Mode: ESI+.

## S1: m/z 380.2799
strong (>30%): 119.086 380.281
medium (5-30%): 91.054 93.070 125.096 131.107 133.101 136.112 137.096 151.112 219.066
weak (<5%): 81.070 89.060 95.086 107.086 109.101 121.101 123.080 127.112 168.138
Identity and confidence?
The ion is C22H38NO4+. RT = 10.1 min

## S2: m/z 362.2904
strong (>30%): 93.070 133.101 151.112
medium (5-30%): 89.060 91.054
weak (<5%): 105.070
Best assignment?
Ion formula probably C19H40NO5+. RT = 10.1 min

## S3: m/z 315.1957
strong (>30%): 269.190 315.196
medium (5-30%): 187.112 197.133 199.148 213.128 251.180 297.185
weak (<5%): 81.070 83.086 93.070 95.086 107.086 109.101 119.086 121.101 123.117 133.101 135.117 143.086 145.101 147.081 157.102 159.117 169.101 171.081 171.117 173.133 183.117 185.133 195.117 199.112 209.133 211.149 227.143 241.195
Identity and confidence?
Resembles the [M+H-H2O]+ spectrum of 7-hydroxy-1,4a-dimethyl-9-oxo-7-propan-2-yl-2,3,4,4b,5,6,10,10a-octahydrophenanthrene-1-carboxylic acid (CC(C)C1(O)C=C2C(=O)CC3C(C)(C(=O)O)CCCC3(C)C2CC1, m/z 317.2111); the precursor differs by -H2. Ion formula C20H27O3+. Treat the relationship as a lead only. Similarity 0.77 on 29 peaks. RT = 10.2 min

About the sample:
Source given for the study: environmental samples
Instrument: Q Exactive
Study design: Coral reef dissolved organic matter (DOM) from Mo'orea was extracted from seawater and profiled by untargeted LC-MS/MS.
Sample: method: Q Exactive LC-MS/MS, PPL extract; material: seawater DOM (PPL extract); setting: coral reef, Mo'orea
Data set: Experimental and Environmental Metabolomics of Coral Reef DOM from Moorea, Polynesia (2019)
